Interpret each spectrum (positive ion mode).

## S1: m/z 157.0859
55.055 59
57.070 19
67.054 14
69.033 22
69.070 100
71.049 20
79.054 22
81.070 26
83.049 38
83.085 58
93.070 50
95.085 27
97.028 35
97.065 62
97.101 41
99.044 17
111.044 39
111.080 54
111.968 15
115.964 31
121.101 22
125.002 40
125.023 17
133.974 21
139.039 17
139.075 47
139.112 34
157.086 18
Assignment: The ion is C8H13O3+. Elutes at 0.1 min.

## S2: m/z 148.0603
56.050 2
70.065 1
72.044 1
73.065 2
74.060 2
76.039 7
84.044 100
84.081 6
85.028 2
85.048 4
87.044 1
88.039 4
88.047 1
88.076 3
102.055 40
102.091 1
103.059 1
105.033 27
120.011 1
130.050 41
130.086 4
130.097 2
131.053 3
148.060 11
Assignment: Neutral formula C5H9NO4 ([M+H]+); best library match glutamic acid, SMILES NC(CCC(=O)O)C(=O)O. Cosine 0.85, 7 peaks. Elutes at 0.3 min.

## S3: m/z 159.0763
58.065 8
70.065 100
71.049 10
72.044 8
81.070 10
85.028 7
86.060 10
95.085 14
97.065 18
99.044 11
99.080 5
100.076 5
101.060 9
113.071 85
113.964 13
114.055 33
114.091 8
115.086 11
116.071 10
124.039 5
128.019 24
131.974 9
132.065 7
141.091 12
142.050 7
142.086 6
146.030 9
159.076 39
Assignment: The ion is C6H11N2O3+. Elutes at 0.3 min.

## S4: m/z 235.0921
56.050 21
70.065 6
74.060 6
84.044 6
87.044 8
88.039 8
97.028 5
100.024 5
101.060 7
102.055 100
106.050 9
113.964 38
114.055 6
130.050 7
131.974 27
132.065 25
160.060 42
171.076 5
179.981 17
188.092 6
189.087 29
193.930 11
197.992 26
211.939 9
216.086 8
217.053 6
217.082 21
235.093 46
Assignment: Ion C8H15N2O6+, likely [M+H]+ of C8H14N2O6; structure open. Elutes at 0.4 min.
Ranked candidates for C8H14N2O6 [M+H]+: Ethylenediaminetriacetic acid, O=C(O)CNCCN(CC(=O)O)CC(=O)O (0.35); O=CC(O)N(CCNCC(=O)O)CC(=O)O (0.04); none of these (0.61)

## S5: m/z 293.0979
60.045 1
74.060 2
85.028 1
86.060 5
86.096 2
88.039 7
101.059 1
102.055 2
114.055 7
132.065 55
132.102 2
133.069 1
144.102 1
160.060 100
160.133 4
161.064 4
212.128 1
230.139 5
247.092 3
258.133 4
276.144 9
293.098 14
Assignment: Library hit: EDTA; C10H16N2O8; [M+H]+; O=C(O)CN(CCN(CC(=O)O)CC(=O)O)CC(=O)O. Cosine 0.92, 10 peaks. Elutes at 0.4 min.

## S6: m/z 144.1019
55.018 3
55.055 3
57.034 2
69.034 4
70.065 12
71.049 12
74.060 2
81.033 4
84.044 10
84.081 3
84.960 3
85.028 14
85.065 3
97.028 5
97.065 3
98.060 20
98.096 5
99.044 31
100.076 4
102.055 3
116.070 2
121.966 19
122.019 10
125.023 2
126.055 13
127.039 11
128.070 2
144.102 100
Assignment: The ion is C7H14NO2+. Elutes at 0.4 min.

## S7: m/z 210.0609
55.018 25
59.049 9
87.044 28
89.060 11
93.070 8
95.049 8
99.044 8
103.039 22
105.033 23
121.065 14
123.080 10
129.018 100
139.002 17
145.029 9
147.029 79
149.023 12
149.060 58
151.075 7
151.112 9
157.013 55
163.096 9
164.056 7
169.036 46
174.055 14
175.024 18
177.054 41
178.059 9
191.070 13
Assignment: Ion C6H12NO7+, likely [M+NH4]+ of C6H8O7; structure open. Elutes at 0.4 min.
Ranked candidates for C6H8O7 [M+NH4]+: Citric acid, O=C(O)CC(O)(CC(=O)O)C(=O)O (0.28); 1-hydroxypropane-1,1,3-tricarboxylic acid, O=C(O)CCC(O)(C(=O)O)C(=O)O (0.06); 2-(dioxiran-3-ylmethyl)-2-hydroxybutanedioic acid, O=C(O)CC(O)(CC1OO1)C(=O)O (0.03); none of these (0.63)

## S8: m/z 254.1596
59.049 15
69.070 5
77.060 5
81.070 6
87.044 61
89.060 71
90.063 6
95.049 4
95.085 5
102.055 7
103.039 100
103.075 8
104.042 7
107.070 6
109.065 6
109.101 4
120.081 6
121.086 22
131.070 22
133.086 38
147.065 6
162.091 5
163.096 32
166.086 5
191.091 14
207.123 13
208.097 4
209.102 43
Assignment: Ion C10H24NO6+, likely [M+NH4]+ of C10H20O6; structure open. Elutes at 0.5 min.

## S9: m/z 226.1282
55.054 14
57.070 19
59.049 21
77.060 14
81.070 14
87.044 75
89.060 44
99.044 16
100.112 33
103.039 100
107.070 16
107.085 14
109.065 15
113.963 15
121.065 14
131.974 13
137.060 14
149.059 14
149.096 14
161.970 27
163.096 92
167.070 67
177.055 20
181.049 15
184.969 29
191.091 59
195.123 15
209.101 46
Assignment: The ion is C8H20NO6+. Elutes at 0.5 min.

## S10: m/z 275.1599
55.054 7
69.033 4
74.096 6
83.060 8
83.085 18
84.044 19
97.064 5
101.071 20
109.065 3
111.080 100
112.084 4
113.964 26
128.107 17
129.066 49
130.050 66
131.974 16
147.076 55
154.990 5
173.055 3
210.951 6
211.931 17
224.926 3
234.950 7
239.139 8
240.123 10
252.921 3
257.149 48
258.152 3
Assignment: Ion C12H23N2O5+, likely [M+H]+ of C12H22N2O5; structure open. Likely class: Carboxylic acids and derivatives. Elutes at 1.4 min.
Ranked candidates for C12H22N2O5 [M+H]+: N(2)-(3-hydroxy-3-methylhexanoyl)-glutamine, CCCC(C)(O)CC(=O)NC(CCC(N)=O)C(=O)O (0.10); 5-amino-2-(3-hydroxyheptanoylamino)-5-oxopentanoic acid, CCCCC(O)CC(=O)NC(CCC(N)=O)C(=O)O (in silico) (0.03); none of these (0.87)

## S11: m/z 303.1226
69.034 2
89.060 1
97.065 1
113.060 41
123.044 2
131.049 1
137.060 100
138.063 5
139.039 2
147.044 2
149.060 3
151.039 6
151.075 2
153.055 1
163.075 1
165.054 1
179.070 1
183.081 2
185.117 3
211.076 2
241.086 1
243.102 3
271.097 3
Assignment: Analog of 5-[6-(3-hydroxy-4-methoxyphenyl)-1,3,3a,4,6,6a-hexahydrofuro[3,4-c]furan-3-yl]-2-methoxyphenol (COc1ccc(C2OCC3C(c4ccc(OC)c(O)c4)OCC23)cc1O); mass difference -56.0262, -C3H4O. 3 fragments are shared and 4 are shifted. Likely C17H18O5, observed as [M+H]+. Treat the relationship as a lead only. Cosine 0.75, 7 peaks. Elutes at 2.0 min.

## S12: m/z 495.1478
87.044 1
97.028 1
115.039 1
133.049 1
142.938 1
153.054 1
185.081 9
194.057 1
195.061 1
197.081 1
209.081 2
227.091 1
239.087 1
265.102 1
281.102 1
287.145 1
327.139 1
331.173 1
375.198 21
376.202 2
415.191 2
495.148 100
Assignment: Not annotated. Elutes at 2.4 min.

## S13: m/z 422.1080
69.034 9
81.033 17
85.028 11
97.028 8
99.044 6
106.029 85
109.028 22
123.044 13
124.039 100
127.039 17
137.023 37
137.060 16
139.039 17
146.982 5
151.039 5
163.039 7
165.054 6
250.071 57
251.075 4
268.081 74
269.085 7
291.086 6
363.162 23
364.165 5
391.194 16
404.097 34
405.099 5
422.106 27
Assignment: The ion is C19H20NO10+. Elutes at 2.7 min.

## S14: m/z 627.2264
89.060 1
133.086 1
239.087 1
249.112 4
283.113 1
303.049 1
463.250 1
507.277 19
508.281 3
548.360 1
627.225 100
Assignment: Unassigned. Elutes at 2.9 min.

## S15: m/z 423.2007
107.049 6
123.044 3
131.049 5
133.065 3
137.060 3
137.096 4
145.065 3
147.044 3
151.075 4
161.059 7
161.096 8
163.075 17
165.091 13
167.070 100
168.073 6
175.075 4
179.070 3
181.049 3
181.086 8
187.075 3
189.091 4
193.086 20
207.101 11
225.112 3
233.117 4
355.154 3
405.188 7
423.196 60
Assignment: Unknown. Elutes at 3.2 min.

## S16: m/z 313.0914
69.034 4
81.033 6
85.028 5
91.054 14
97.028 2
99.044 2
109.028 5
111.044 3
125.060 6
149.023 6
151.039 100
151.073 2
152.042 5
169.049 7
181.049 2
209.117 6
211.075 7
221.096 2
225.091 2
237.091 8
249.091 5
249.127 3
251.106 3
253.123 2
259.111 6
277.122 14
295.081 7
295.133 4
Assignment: Tentative composition C14H17O8+. Elutes at 3.2 min.

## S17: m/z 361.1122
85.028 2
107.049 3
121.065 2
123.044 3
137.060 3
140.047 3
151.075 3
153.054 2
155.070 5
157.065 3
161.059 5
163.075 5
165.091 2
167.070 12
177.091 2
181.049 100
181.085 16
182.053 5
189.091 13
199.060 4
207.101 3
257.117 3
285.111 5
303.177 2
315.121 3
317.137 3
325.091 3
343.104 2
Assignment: Ion C15H21O10+, likely [M+H]+ of C15H20O10; structure open. Elutes at 3.2 min.
Ranked candidates for C15H20O10 [M+H]+: COc1cc(C(=O)OCC2OC(O)C(O)C(O)C2O)cc(OC)c1O (0.29); Benzoic acid + 1O, 2MeO, O-Hex, COc1cc(C(=O)OC2OC(CO)C(O)C(O)C2O)cc(OC)c1O (0.03); syringoylglucose, COc1cc(C(=O)C(=O)C(O)C(O)C(O)C(O)CO)cc(OC)c1O (0.03); none of these (0.65)

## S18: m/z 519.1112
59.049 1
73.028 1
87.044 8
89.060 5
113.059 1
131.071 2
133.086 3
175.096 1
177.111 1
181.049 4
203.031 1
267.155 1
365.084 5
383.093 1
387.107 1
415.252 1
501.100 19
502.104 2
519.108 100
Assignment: Ion C22H24NaO13+, likely [M+Na]+ of C22H24O13; structure open. Elutes at 3.3 min.
Ranked candidates for C22H24O13 [M+Na]+: COc1cc(C(=O)OCC2OC(Oc3ccc(O)c(C(=O)O)c3)C(O)C(O)C2O)cc(OC)c1O (0.43); COc1cc(C(=O)OCC2OC(Oc3cc(C(=O)O)ccc3O)C(O)C(O)C2O)cc(OC)c1O (0.05); none of these (0.52)

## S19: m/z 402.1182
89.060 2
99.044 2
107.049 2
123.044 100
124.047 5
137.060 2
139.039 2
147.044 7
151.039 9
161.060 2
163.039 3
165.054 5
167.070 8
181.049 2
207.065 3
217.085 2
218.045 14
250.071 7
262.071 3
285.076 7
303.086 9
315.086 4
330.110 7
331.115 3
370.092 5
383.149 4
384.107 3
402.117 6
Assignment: Tentative composition C20H20NO8+. Elutes at 3.3 min.

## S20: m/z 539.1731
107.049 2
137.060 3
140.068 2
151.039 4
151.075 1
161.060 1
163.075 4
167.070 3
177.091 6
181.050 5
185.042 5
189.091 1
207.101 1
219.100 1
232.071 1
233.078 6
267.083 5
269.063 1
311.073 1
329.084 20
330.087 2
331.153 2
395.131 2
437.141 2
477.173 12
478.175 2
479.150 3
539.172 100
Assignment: Ion C23H32NaO13+, likely [M+Na]+ of C23H32O13; structure open. Likely class: Saccharolipids. Elutes at 3.4 min.
Ranked candidates for C23H32O13 [M+Na]+: COc1cc(C=CCO)cc(OC)c1OC1OC(COC(=O)CC(C)(O)CC(=O)O)C(O)C(O)C1O (0.44); COC(=O)CCc1ccc(OC)cc1OC1OC(COC(=O)CC(C)(O)CC(=O)O)C(O)C(O)C1O (0.05); none of these (0.51)

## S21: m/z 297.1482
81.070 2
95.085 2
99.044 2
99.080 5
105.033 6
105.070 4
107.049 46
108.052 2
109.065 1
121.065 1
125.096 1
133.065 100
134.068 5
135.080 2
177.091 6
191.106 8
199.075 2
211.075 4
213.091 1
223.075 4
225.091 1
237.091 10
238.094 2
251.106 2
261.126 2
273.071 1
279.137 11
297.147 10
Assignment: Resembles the [M+H-H2O]+ spectrum of Enterolactone (O=C1OCC(Cc2cccc(O)c2)C1Cc1cccc(O)c1, m/z 281.1172); the precursor differs by +CH4. (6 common, 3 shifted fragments) That gives C19H21O3+. The link is tentative. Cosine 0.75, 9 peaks. Elutes at 3.6 min.

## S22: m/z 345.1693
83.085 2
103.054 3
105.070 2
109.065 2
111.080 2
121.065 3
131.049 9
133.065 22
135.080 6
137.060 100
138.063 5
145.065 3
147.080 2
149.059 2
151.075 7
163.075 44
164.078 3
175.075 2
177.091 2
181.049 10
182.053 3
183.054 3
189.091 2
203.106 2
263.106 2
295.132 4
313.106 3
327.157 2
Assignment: Ion C20H25O5+, likely [M+H]+ of C20H24O5; structure open. Elutes at 3.6 min.
Ranked candidates: Secoisolariciresinol, COc1cc(CC(CO)C(CO)Cc2ccc(O)c(OC)c2)ccc1O as [M+H-H2O]+ (0.12); 3,4-Divanillyltetrahydrofuran, COc1cc(CC2COCC2Cc2ccc(O)c(OC)c2)ccc1O as [M+H]+ (0.03); none of these (0.85)

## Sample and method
Source given for the study: built environment
Acquired on: Q Exactive
Setting: research building
Material: linoleum surface swab
Surface location: floor_Lab
Method: C18 positive ESI Q Exactive Plus
Extract: 50% ethanol
Study: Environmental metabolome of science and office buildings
Tags: built environment
